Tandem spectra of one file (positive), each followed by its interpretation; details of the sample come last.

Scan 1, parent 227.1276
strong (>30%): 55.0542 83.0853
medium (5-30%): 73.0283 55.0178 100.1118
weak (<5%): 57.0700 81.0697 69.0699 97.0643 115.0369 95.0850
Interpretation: Ion C12H19O4+, likely [M+H]+ of C12H18O4; structure open. Estimated probability 0.98. RT 55.8 min.
Peaks:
- m/z 83.0853 C6H11+
- m/z 81.0697 C6H9+
- m/z 73.0283 C3H5O2+
- m/z 57.0700 C4H9+
- m/z 55.0542 C4H7+
- m/z 55.0178 C3H3O+
Structure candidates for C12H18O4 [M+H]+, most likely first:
- 1,6-Bis(acryloyloxy)hexane, C=CC(=O)OCCCCCCOC(=O)C=C: 0.49
- (3-methyl-5-prop-2-enoyloxypentyl) prop-2-enoate, C=CC(=O)OCCC(C)CCOC(=O)C=C: 0.07
- 2-prop-2-enoyloxyhexyl prop-2-enoate, C=CC(=O)OCC(CCCC)OC(=O)C=C: 0.04
- 5-prop-2-enoyloxyhexyl prop-2-enoate, C=CC(=O)OCCCCC(C)OC(=O)C=C: 0.04
- other: 0.36

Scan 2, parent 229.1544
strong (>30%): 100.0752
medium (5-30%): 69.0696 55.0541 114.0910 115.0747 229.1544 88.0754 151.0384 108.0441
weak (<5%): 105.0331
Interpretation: Tentative composition C11H21N2O3+. Estimated probability 0.81. RT 55.8 min.
Peaks:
- m/z 229.1544 C11H21N2O3+ (precursor)
- m/z 115.0747 C6H11O2+
- m/z 114.0910 C6H12NO+
- m/z 108.0441 C6H6NO+
- m/z 105.0331 C7H5O+
- m/z 100.0752 C5H10NO+
- m/z 88.0754 C4H10NO+
- m/z 69.0696 C5H9+
- m/z 55.0541 C4H7+

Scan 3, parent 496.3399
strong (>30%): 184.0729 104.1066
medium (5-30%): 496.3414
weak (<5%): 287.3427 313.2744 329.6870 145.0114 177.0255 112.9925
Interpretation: lysophosphatidylcholine; LPC 16:0; C24H50NO7P; [M+H]+. RT 55.8 min.
Peaks:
- m/z 496.3414 C24H51NO7P+ (precursor)
- m/z 184.0729 C5H15NO4P+
- m/z 104.1066 C5H14NO+

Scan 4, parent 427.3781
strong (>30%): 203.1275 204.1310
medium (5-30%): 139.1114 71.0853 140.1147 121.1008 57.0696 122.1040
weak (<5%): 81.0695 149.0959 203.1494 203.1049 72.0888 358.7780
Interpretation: Ion C26H51O4+, likely [M+H]+ of C26H50O4; structure open. Class: Fatty Acyls. Estimated probability 0.99. RT 55.8 min.
Peaks:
- m/z 203.1275 C10H19O4+
- m/z 139.1114 C9H15O+
- m/z 121.1008 C9H13+
- m/z 81.0695 C6H9+
- m/z 71.0853 C5H11+
- m/z 57.0696 C4H9+
Structure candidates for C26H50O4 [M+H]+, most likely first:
- bis (2ethylhexyl) sebacate, CCCCC(CC)COC(=O)CCCCCCCCC(=O)OCC(CC)CCCC: 0.30
- Dioctyl sebacate, CCCCCCCCOC(=O)CCCCCCCCC(=O)OCCCCCCCC: 0.18
- bis(6-methylheptyl) decanedioate, CC(C)CCCCCOC(=O)CCCCCCCCC(=O)OCCCCCC(C)C: 0.05
- bis(2-ethylhexyl) 2-ethyloctanedioate, CCCCC(CC)COC(=O)CCCCCC(CC)C(=O)OCC(CC)CCCC: 0.04
- other: 0.43

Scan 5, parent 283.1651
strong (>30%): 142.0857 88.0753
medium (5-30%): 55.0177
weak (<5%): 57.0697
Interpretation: Tentative composition C14H23N2O4+. Estimated probability 0.74. RT 55.9 min.
Peaks:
- m/z 142.0857 C7H12NO2+
- m/z 88.0753 C4H10NO+
- m/z 55.0177 C3H3O+

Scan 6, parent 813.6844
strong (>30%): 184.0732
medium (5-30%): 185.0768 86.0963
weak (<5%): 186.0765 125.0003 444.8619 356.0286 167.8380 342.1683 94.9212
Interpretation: [M+H]+ of SM 42:2;O2, C47H93N2O6P (rule-based lipid annotation). RT 55.9 min.
Peaks:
- m/z 184.0732 C5H15NO4P+
- m/z 86.0963 C5H12N+

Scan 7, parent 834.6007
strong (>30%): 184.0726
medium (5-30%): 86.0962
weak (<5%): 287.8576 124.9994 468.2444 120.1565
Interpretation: PC 40:6, C48H84NO8P, [M+H]+; phosphatidylcholine by its class-specific fragments. RT 55.9 min.
Peaks:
- m/z 184.0726 C5H15NO4P+
- m/z 124.9994 C2H6O4P+
- m/z 86.0962 C5H12N+

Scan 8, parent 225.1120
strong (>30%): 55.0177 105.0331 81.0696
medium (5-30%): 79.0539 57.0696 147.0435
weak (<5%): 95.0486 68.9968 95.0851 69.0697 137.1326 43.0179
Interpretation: The ion is C12H17O4+. Estimated probability 0.99. RT 55.9 min.
Peaks:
- m/z 147.0435 C9H7O2+ (C3H10O2 lost)
- m/z 105.0331 C7H5O+
- m/z 95.0486 C6H7O+
- m/z 81.0696 C6H9+
- m/z 79.0539 C6H7+
- m/z 68.9968 C3HO2+
- m/z 57.0696 C4H9+
- m/z 55.0177 C3H3O+

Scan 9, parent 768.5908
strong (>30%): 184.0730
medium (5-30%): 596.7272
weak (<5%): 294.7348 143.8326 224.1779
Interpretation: Lipid: PC O-36:4 (C44H82NO7P, [M+H]+). RT 56.0 min.
Peaks:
- m/z 184.0730 C5H15NO4P+

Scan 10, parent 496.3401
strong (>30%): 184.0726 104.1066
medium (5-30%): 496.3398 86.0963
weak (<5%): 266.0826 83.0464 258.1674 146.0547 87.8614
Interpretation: Lipid: LPC 16:0 (C24H50NO7P, [M+H]+). RT 56.0 min.
Peaks:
- m/z 496.3398 C24H51NO7P+ (precursor)
- m/z 184.0726 C5H15NO4P+
- m/z 104.1066 C5H14NO+
- m/z 86.0963 C5H12N+

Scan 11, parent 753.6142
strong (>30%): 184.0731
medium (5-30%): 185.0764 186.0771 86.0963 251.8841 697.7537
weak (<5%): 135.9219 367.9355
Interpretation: No confident match or formula. RT 56.0 min.

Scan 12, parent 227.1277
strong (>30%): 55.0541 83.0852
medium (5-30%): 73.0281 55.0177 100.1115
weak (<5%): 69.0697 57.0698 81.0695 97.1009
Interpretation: The ion is C12H19O4+. Estimated probability 1.00. RT 56.0 min.
Peaks:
- m/z 83.0852 C6H11+
- m/z 73.0281 C3H5O2+
- m/z 69.0697 C5H9+
- m/z 55.0541 C4H7+
- m/z 55.0177 C3H3O+

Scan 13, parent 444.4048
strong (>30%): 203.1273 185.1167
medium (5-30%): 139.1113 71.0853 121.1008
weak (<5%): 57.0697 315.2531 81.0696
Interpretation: The ion is C26H54NO4+. Estimated probability 1.00. RT 56.0 min.
Peaks:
- m/z 203.1273 C10H19O4+
- m/z 185.1167 C10H17O3+
- m/z 139.1113 C9H15O+
- m/z 121.1008 C9H13+
- m/z 71.0853 C5H11+
- m/z 57.0697 C4H9+

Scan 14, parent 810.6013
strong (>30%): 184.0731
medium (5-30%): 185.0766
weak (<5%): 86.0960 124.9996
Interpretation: phosphatidylcholine; PC 38:4; C46H84NO8P; [M+H]+. RT 56.0 min.
Peaks:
- m/z 184.0731 C5H15NO4P+

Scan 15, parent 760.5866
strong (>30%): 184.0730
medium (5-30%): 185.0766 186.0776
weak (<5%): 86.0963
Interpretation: Ion C42H83NO8P+, likely [M+H]+ of C42H82NO8P; structure open. Class: Glycerophospholipids. Estimated probability 0.98. RT 56.1 min.
Peaks:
- m/z 184.0730 C5H15NO4P+
- m/z 86.0963 C5H12N+

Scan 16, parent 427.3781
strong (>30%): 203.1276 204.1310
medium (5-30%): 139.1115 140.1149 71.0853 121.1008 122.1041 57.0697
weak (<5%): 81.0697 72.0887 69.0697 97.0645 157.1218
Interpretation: Ion C26H51O4+, likely [M+H]+ of C26H50O4; structure open. Class: Fatty Acyls. Estimated probability 0.99. RT 56.1 min.
Peaks:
- m/z 203.1276 C10H19O4+
- m/z 139.1115 C9H15O+
- m/z 121.1008 C9H13+
- m/z 71.0853 C5H11+
- m/z 57.0697 C4H9+
Structure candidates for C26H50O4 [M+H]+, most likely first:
- bis (2ethylhexyl) sebacate, CCCCC(CC)COC(=O)CCCCCCCCC(=O)OCC(CC)CCCC: 0.30
- Dioctyl sebacate, CCCCCCCCOC(=O)CCCCCCCCC(=O)OCCCCCCCC: 0.18
- bis(6-methylheptyl) decanedioate, CC(C)CCCCCOC(=O)CCCCCCCCC(=O)OCCCCCC(C)C: 0.05
- bis(2-ethylhexyl) 2-ethyloctanedioate, CCCCC(CC)COC(=O)CCCCCC(CC)C(=O)OCC(CC)CCCC: 0.04
- other: 0.43

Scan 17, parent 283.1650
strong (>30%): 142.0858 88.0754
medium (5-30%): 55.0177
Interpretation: Tentative composition C14H23N2O4+. Estimated probability 0.74. RT 56.1 min.
Peaks:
- m/z 142.0858 C7H12NO2+
- m/z 88.0754 C4H10NO+
- m/z 55.0177 C3H3O+

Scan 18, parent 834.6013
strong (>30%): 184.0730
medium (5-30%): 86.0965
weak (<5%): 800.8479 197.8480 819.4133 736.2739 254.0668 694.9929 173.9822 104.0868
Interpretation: phosphatidylcholine; PC 40:6; C48H84NO8P; [M+H]+. RT 56.1 min.
Peaks:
- m/z 184.0730 C5H15NO4P+
- m/z 86.0965 C5H12N+

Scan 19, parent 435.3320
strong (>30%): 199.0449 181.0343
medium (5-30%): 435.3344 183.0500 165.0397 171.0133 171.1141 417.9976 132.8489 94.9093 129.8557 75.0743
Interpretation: Unknown. RT 56.1 min.

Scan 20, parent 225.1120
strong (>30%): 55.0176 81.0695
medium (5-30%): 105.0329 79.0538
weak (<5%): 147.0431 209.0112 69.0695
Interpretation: The ion is C12H17O4+. Estimated probability 0.99. RT 56.1 min.
Peaks:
- m/z 105.0329 C7H5O+
- m/z 81.0695 C6H9+
- m/z 79.0538 C6H7+
- m/z 55.0176 C3H3O+

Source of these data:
Species: Homo sapiens
MS platform: Orbitrap Eclipse
Preparation in this study: NIST SRM 1950 plasma lipid extract, capillary nanoLC, nanoelectrospray, Orbitrap Eclipse; data-dependent MS/MS acquired in Orbitrap or linear ion trap.
Run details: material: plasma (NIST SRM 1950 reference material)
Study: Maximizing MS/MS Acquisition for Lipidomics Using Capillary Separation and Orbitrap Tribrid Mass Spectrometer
